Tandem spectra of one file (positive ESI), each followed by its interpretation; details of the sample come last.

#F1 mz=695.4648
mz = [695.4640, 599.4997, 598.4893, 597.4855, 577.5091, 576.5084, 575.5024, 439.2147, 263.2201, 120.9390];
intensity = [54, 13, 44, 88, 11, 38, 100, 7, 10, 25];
assignment = ["C37H69NaO8P+ (precursor)", "C37H68NaO4+", "", "C37H66NaO4+", "", "", "C35H68NaO4+", "", "", ""]
What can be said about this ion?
Lipid PA 34:2 (C37H69O8P, [M+Na]+); chains and positions are not fixed. Confidence 0.90. RT 7.7 min.

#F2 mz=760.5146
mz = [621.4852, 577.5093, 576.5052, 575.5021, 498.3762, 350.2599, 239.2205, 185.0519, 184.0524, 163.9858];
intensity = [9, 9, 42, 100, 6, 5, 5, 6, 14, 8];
assignment = ["C34H70O7P+", "", "", "C37H67O4+", "C28H52NO6+", "", "", "", "", ""]
Best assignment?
phosphatidylserine; PS 34:2; C40H74NO10P; [M+H]+. RT 9.3 min.

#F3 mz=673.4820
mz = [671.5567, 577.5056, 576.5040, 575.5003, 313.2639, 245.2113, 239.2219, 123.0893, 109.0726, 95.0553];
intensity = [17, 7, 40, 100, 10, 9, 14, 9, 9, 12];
assignment = ["", "", "", "C37H67O4+", "", "C14H29O3+", "", "", "", ""]
What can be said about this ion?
Ion C37H70O8P+, likely [M+H]+ of C37H69O8P; structure open. Confidence 0.93. RT 7.7 min.

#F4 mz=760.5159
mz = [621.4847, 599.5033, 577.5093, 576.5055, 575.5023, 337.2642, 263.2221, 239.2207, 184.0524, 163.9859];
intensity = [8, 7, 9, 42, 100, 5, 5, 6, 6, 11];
assignment = ["C34H70O7P+", "C39H67O4+", "", "", "C37H67O4+", "", "C14H31O4+", "", "", ""]
What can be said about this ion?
phosphatidylserine; PS 34:2; C40H74NO10P; [M+H]+. RT 9.2 min.

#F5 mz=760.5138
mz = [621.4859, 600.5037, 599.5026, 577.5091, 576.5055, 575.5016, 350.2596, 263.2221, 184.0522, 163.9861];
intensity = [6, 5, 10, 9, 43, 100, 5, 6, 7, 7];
assignment = ["C34H70O7P+", "", "C39H67O4+", "", "", "C37H67O4+", "", "C14H31O4+", "", ""]
What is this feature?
PS 34:2, C40H74NO10P, [M+H]+; phosphatidylserine by its class-specific fragments. RT 9.2 min.

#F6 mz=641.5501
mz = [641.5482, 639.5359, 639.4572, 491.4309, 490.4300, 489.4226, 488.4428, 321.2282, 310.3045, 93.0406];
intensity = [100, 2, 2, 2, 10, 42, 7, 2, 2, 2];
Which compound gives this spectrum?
Not annotated. RT 7.8 min.

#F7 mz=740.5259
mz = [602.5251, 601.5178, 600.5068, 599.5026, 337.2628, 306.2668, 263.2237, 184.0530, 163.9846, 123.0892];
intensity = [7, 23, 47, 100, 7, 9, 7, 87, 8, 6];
assignment = ["", "C39H69O4+", "", "C39H67O4+", "", "", "", "", "", ""]
What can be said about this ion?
phosphatidylethanolamine; PE 36:4; C41H74NO8P; [M+H]+. Sum composition; the individual chains are not resolved. RT 9.4 min.

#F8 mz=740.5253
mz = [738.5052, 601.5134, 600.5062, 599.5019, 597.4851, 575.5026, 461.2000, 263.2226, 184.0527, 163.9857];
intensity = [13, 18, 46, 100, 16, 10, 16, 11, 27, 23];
assignment = ["", "", "", "C39H67O4+", "", "C37H67O4+", "", "C14H31O4+", "", ""]
Which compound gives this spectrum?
PE 36:4, C41H74NO8P, [M+H]+; phosphatidylethanolamine by its class-specific fragments. Sum composition; the individual chains are not resolved. RT 9.2 min.

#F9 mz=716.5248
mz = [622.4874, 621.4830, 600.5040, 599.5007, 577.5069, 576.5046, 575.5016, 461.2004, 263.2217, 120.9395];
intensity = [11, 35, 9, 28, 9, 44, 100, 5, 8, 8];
assignment = ["", "C34H70O7P+", "", "", "", "", "C37H67O4+", "", "C14H31O4+", ""]
What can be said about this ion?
phosphatidylethanolamine; PE 34:2; C39H74NO8P; [M+H]+. RT 9.2 min.

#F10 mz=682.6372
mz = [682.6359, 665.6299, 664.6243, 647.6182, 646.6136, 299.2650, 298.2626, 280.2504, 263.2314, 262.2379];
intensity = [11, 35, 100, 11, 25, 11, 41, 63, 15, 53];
assignment = ["C42H84NO5+ (precursor)", "", "C42H82NO4+", "", "C42H80NO3+", "", "", "", "", "C14H32NO3+"]
What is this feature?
Lipid Cer 42:1;O4 (C42H83NO5, [M+H]+); chains and positions are not fixed. Confidence 0.95. RT 7.9 min.

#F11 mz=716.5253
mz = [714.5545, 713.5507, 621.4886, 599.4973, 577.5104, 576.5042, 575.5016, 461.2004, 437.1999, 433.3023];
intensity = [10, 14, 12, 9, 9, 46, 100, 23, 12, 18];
assignment = ["", "", "", "", "", "", "C37H67O4+", "", "", ""]
Identity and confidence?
[M+H]+ of PE 34:2, C39H74NO8P (rule-based lipid annotation). RT 7.8 min.

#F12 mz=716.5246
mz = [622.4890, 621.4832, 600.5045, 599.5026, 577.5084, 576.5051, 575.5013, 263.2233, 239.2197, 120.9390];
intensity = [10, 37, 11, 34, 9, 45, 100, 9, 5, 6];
assignment = ["", "C34H70O7P+", "", "", "", "", "C37H67O4+", "", "", ""]
Best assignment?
Lipid: PE 34:2 (C39H74NO8P, [M+H]+). RT 9.2 min.

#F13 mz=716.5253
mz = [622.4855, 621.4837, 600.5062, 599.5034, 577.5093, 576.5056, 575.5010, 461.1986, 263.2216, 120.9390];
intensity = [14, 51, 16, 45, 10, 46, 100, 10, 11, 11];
assignment = ["", "C34H70O7P+", "", "", "", "", "C37H67O4+", "", "C14H31O4+", ""]
What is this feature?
phosphatidylethanolamine; PE 34:2; C39H74NO8P; [M+H]+. RT 9.1 min.

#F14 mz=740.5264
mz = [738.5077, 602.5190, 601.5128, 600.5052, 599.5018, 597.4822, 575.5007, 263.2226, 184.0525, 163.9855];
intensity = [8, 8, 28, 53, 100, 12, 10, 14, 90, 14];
assignment = ["", "", "", "", "C39H67O4+", "", "C37H67O4+", "C14H31O4+", "", ""]
What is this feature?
Level 3: PE 36:4 | C41H74NO8P | [M+H]+. RT 9.3 min.

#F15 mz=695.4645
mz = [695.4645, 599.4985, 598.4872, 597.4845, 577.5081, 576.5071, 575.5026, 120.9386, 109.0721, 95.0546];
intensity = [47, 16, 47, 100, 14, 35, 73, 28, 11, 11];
assignment = ["", "C37H68NaO4+", "", "C37H66NaO4+", "", "", "C35H68NaO4+", "", "", ""]
What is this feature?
Lipid PA 34:2 (C37H69O8P, [M+Na]+); chains and positions are not fixed. Confidence 0.90. RT 7.7 min.

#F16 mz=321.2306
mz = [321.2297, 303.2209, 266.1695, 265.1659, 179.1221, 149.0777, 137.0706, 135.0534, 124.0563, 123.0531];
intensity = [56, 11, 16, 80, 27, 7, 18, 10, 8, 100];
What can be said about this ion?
Not annotated. RT 7.7 min.

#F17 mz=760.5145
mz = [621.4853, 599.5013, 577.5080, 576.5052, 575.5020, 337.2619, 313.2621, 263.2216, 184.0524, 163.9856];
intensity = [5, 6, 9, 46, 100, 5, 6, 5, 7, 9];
assignment = ["C34H70O7P+", "C39H67O4+", "", "", "C37H67O4+", "", "", "C14H31O4+", "", ""]
What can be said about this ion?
[M+H]+ of PS 34:2, C40H74NO10P (rule-based lipid annotation). RT 9.2 min.

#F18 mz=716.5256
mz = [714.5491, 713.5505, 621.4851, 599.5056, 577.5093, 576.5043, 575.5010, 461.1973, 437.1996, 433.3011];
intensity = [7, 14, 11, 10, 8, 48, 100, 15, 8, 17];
assignment = ["", "", "C34H70O7P+", "", "", "", "C37H67O4+", "", "", ""]
Best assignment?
phosphatidylethanolamine; PE 34:2; C39H74NO8P; [M+H]+. Sum composition; the individual chains are not resolved. RT 7.8 min.

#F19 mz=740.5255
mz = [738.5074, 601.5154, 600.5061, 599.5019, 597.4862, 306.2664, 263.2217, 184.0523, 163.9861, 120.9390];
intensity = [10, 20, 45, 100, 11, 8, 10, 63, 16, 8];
assignment = ["", "", "", "C39H67O4+", "", "", "C14H31O4+", "", "", ""]
What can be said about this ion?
Lipid: PE 36:4 (C41H74NO8P, [M+H]+). RT 9.3 min.

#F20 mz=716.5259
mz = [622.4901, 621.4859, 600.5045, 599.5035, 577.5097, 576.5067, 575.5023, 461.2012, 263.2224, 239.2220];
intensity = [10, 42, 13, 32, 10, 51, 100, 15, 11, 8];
assignment = ["", "C34H70O7P+", "", "", "", "", "C37H67O4+", "", "C14H31O4+", ""]
Which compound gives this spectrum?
Lipid: PE 34:2 (C39H74NO8P, [M+H]+). RT 9.1 min.

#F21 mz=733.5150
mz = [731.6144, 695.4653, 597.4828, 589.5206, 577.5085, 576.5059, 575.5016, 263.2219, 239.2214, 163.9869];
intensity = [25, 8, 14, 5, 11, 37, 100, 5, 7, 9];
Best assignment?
Unknown. RT 7.6 min.

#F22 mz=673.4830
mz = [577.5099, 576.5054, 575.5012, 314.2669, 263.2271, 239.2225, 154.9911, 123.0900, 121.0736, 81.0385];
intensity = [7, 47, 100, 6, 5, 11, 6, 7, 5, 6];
assignment = ["", "", "C37H67O4+", "", "", "", "", "", "", ""]
What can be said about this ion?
Ion C37H70O8P+, likely [M+H]+ of C37H69O8P; structure open. Class: Glycerophospholipids. Confidence 0.93. RT 7.7 min.

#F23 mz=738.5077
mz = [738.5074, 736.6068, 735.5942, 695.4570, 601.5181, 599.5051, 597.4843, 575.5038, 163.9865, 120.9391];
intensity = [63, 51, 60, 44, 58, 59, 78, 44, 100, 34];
assignment = ["C41H73NO8P+ (precursor)", "", "", "", "C39H69O4+", "C39H67O4+", "", "C37H67O4+", "", ""]
Best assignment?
Lipid: PE 36:5 (C41H72NO8P, [M+H]+). RT 7.9 min.

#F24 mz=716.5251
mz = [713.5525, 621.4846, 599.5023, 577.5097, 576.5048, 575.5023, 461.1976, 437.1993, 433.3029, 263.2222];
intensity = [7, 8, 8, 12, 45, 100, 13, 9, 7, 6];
assignment = ["", "C34H70O7P+", "", "", "", "C37H67O4+", "", "", "", "C14H31O4+"]
What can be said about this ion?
phosphatidylethanolamine; PE 34:2; C39H74NO8P; [M+H]+. Only the total of carbons and double bonds is known. RT 7.7 min.

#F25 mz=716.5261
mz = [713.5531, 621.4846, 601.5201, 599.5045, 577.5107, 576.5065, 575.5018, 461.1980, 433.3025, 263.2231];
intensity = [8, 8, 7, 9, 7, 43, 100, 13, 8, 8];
assignment = ["", "C34H70O7P+", "", "", "", "", "C37H67O4+", "", "", "C14H31O4+"]
Which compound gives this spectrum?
Lipid: PE 34:2 (C39H74NO8P, [M+H]+). RT 7.7 min.

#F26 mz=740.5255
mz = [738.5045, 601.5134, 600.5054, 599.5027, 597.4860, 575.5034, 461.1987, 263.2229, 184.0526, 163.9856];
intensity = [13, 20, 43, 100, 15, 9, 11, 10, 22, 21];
assignment = ["", "", "", "C39H67O4+", "", "C37H67O4+", "", "C14H31O4+", "", ""]
Identity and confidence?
Lipid: PE 36:4 (C41H74NO8P, [M+H]+). RT 9.2 min.

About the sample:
Species: Atheniella aurantiidisca
Mass spectrometer: impact HD
Material: mushroom fruiting body tissue
Setting: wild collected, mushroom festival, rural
Extract: methanol
Study: Mount Pisgah Mushrooms 2019 Samples
Keywords: Mushrooms, Mount Pisgah
